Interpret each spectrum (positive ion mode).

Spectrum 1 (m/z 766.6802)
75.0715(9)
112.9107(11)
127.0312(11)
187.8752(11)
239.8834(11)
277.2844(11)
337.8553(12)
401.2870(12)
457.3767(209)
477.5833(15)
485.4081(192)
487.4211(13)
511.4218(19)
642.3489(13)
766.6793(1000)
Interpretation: Unknown. Observed at 727 s.

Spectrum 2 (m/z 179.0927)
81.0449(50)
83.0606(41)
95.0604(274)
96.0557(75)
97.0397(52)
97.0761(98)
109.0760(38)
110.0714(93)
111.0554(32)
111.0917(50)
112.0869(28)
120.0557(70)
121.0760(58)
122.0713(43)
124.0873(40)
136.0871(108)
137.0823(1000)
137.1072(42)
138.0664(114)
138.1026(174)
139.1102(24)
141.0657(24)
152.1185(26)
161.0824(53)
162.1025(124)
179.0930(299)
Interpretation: Composition C8H11N4O+; not identified further. Observed at 722 s.
Assigned peaks: 81.0449 C4H5N2+ loss of C4H6N2O; 83.0606 C4H7N2+ loss of C4H4N2O; 95.0604 C5H7N2+ loss of C3H4N2O; 96.0557 C4H6N3+ loss of C4H5NO; 97.0397 C4H5N2O+ loss of C4H6N2; 97.0761 C5H9N2+ loss of C3H2N2O; 110.0714 C5H8N3+ loss of C3H3NO; 111.0917 C6H11N2+ loss of C2N2O; 120.0557 C6H6N3+ loss of C2H5NO; 121.0760 C7H9N2+ loss of CH2N2O; 122.0713 C6H8N3+ loss of C2H3NO; 136.0871 C7H10N3+ loss of HNCO; 137.0823 C6H9N4+ loss of C2H2O; 138.0664 C6H8N3O+ loss of C2H3N; 161.0824 C8H9N4+ loss of H2O; 179.0930 precursor

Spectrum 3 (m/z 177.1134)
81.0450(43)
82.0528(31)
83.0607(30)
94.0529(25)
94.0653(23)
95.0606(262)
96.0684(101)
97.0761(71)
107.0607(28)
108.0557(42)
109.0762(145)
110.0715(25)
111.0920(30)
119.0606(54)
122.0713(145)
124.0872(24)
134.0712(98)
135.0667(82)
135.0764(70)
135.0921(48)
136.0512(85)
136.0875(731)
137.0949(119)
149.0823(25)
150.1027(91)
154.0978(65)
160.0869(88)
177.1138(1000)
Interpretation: Composition C9H13N4+; not identified further. Observed at 724 s.
Assigned peaks: 81.0450 C4H5N2+ loss of C5H8N2; 83.0607 C4H7N2+ loss of C5H6N2; 95.0606 C5H7N2+ loss of C4H6N2; 97.0761 C5H9N2+ loss of C4H4N2; 108.0557 C5H6N3+ loss of C4H7N; 109.0762 C6H9N2+ loss of C3H4N2; 111.0920 C6H11N2+ loss of C3H2N2; 119.0606 C7H7N2+ loss of C2H6N2; 122.0713 C6H8N3+ loss of C3H5N; 134.0712 C7H8N3+ loss of C2H5N; 135.0667 C6H7N4+ loss of C3H6; 135.0921 C8H11N2+ loss of CH2N2; 136.0875 C7H10N3+ loss of C2H3N; 137.0949 C7H11N3+•; 150.1027 C8H12N3+ loss of HCN; 160.0869 C9H10N3+ loss of NH3; 177.1138 precursor

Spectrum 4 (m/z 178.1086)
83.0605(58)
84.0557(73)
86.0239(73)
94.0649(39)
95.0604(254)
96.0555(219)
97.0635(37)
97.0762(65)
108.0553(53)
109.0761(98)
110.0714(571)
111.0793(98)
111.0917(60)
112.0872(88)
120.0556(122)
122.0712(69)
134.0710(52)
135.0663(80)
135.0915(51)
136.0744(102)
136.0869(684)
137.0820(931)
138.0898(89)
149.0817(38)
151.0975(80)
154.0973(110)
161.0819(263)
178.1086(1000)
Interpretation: Composition C8H12N5+; not identified further. Observed at 716 s.
Assigned peaks: 83.0605 C4H7N2+ loss of C4H5N3; 84.0557 C3H6N3+ loss of C5H6N2; 94.0649 C6H8N+ loss of C2H4N4; 95.0604 C5H7N2+ loss of C3H5N3; 96.0555 C4H6N3+ loss of C4H6N2; 97.0762 C5H9N2+ loss of C3H3N3; 108.0553 C5H6N3+ loss of C3H6N2; 109.0761 C6H9N2+ loss of C2H3N3; 110.0714 C5H8N3+ loss of C3H4N2; 111.0917 C6H11N2+ loss of C2HN3; 112.0872 C5H10N3+ loss of C3H2N2; 120.0556 C6H6N3+ loss of C2H6N2; 122.0712 C6H8N3+ loss of C2H4N2; 134.0710 C7H8N3+ loss of CH4N2; 135.0663 C6H7N4+ loss of C2H5N; 136.0744 C6H8N4+•; 136.0869 C7H10N3+ loss of CH2N2; 137.0820 C6H9N4+ loss of C2H3N; 149.0817 C7H9N4+ loss of CH3N; 151.0975 C7H11N4+ loss of HCN; 161.0819 C8H9N4+ loss of NH3; 178.1086 precursor

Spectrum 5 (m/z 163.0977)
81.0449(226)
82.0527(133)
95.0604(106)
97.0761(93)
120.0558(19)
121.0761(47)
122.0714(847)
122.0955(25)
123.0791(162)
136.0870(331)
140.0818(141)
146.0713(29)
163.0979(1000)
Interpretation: Composition C8H11N4+; not identified further. Observed at 736 s.
Assigned peaks: 81.0449 C4H5N2+ loss of C4H6N2; 95.0604 C5H7N2+ loss of C3H4N2; 97.0761 C5H9N2+ loss of C3H2N2; 121.0761 C7H9N2+ loss of CH2N2; 122.0714 C6H8N3+ loss of C2H3N; 123.0791 C6H9N3+•; 136.0870 C7H10N3+ loss of HCN; 163.0979 precursor

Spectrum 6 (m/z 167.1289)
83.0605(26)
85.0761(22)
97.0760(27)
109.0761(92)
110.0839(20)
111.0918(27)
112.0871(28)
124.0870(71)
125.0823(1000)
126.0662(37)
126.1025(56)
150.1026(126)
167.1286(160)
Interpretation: Ion C8H15N4+, likely [M+H]+ of C8H14N4; structure open. Observed at 726 s.
Assigned peaks: 109.0761 C6H9N2+ loss of C2H6N2; 124.0870 C6H10N3+ loss of C2H5N; 125.0823 C5H9N4+ loss of C3H6; 126.1025 C6H12N3+ loss of C2H3N; 150.1026 C8H12N3+ loss of NH3; 167.1286 precursor

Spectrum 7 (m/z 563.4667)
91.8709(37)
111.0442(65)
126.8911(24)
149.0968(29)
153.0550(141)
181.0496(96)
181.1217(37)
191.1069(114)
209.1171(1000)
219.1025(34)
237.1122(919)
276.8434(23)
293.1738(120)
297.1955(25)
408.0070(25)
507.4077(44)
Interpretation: Ion C35H63O5+, likely [M+H]+ of C35H62O5; structure open. Observed at 728 s.
Assigned peaks: 111.0442 C6H7O2+; 153.0550 C8H9O3+; 181.0496 C9H9O4+; 191.1069 C12H15O2+; 209.1171 C12H17O3+; 237.1122 C13H17O4+

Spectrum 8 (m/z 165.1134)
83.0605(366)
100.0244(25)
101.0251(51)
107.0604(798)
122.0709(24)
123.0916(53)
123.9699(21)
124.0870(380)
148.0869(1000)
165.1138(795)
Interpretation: Composition C8H13N4+; not identified further. Observed at 787 s.
Assigned peaks: 83.0605 C4H7N2+ loss of C4H6N2; 107.0604 C6H7N2+ loss of C2H6N2; 123.0916 C7H11N2+ loss of CH2N2; 124.0870 C6H10N3+ loss of C2H3N; 148.0869 C8H10N3+ loss of NH3; 165.1138 precursor

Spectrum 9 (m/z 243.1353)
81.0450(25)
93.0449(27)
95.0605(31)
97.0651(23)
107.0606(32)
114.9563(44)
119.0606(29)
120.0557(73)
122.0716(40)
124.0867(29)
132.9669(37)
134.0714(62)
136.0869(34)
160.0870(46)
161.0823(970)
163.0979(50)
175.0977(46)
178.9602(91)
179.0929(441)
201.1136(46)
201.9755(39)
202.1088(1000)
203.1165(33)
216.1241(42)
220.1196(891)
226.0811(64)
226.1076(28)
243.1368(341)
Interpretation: Composition C12H15N6+; not identified further. This ion alone may not settle the call. Observed at 720 s.
Assigned peaks: 120.0557 C6H6N3+; 134.0714 C7H8N3+; 160.0870 C9H10N3+ loss of C3H5N3; 161.0823 C8H9N4+ loss of C4H6N2; 163.0979 C8H11N4+ loss of C4H4N2; 175.0977 C9H11N4+ loss of C3H4N2; 201.1136 C11H13N4+ loss of CH2N2; 202.1088 C10H12N5+ loss of C2H3N; 216.1241 C11H14N5+ loss of HCN; 243.1368 precursor

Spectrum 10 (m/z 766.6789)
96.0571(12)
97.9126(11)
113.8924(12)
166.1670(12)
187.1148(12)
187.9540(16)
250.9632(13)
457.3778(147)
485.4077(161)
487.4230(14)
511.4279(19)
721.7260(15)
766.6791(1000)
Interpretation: Unassigned. Observed at 728 s.

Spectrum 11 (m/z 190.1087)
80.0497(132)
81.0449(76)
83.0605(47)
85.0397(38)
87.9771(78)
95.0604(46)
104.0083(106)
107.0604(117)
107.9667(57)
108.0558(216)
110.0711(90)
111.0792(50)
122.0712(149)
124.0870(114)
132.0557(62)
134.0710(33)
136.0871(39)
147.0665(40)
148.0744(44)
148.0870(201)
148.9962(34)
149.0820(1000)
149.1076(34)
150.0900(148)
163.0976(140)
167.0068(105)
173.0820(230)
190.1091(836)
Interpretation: Composition C9H12N5+; not identified further. Observed at 765 s.
Assigned peaks: 80.0497 C5H6N+; 81.0449 C4H5N2+; 83.0605 C4H7N2+; 95.0604 C5H7N2+ loss of C4H5N3; 107.0604 C6H7N2+ loss of C3H5N3; 108.0558 C5H6N3+ loss of C4H6N2; 110.0711 C5H8N3+ loss of C4H4N2; 122.0712 C6H8N3+ loss of C3H4N2; 124.0870 C6H10N3+ loss of C3H2N2; 132.0557 C7H6N3+ loss of C2H6N2; 147.0665 C7H7N4+ loss of C2H5N; 148.0870 C8H10N3+ loss of CH2N2; 149.0820 C7H9N4+ loss of C2H3N; 150.0900 C7H10N4+•; 163.0976 C8H11N4+ loss of HCN; 173.0820 C9H9N4+ loss of NH3; 190.1091 precursor

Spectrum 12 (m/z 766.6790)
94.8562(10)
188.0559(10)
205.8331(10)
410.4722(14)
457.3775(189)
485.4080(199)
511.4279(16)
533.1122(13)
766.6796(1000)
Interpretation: Unknown. Observed at 723 s.

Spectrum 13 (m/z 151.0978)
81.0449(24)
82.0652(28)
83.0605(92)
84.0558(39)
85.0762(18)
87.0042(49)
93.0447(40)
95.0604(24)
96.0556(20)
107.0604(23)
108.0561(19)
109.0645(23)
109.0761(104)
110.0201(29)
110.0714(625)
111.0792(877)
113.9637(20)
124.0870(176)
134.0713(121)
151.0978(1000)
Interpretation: Composition C7H11N4+; not identified further. Observed at 719 s.
Assigned peaks: 83.0605 C4H7N2+ loss of C3H4N2; 84.0558 C3H6N3+ loss of C4H5N; 93.0447 C5H5N2+ loss of C2H6N2; 109.0761 C6H9N2+ loss of CH2N2; 110.0714 C5H8N3+ loss of C2H3N; 124.0870 C6H10N3+ loss of HCN; 134.0713 C7H8N3+ loss of NH3; 151.0978 precursor

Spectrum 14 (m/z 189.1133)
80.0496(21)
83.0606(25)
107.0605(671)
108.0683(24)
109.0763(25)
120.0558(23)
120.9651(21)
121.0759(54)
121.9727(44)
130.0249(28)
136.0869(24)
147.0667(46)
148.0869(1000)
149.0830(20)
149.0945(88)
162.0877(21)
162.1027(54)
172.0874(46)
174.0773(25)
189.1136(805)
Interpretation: Composition C10H13N4+; not identified further. Observed at 716 s.
Assigned peaks: 107.0605 C6H7N2+ loss of C4H6N2; 121.0759 C7H9N2+ loss of C3H4N2; 147.0667 C7H7N4+ loss of C3H6; 148.0869 C8H10N3+ loss of C2H3N; 162.1027 C9H12N3+ loss of HCN; 172.0874 C10H10N3+ loss of NH3; 189.1136 precursor

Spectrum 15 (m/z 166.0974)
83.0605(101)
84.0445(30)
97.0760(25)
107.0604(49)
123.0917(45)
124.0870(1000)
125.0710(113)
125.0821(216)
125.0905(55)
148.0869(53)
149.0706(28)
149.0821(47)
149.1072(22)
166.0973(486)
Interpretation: Ion C8H12N3O+, likely [M+H]+ of C8H11N3O; structure open. Observed at 729 s.
Assigned peaks: 83.0605 C4H7N2+ loss of C4H5NO; 107.0604 C6H7N2+ loss of C2H5NO; 123.0917 C7H11N2+ loss of HNCO; 124.0870 C6H10N3+ loss of C2H2O; 125.0710 C6H9N2O+ loss of C2H3N; 148.0869 C8H10N3+ loss of H2O; 166.0973 precursor
Structure candidates for C8H11N3O [M+H]+, most likely first: N-(2,5-dimethylpyrimidin-4-yl)acetamide, CC(=O)Nc1nc(C)ncc1C (in silico), p=0.09; CC(=O)Nc1cnc(C)nc1C (in silico), p=0.04; CC(=O)Nc1nc(C)cnc1C (in silico), p=0.04; other, p=0.83

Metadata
Source given for the study: environmental samples
MS platform: Q Exactive
Preparation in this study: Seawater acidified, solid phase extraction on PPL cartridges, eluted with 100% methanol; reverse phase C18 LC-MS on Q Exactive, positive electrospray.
Setting: oxycline
Method: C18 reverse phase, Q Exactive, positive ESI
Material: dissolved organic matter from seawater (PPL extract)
Extract: solid phase extraction (PPL), methanol
Study: Lab ETNP 2017 and 2018
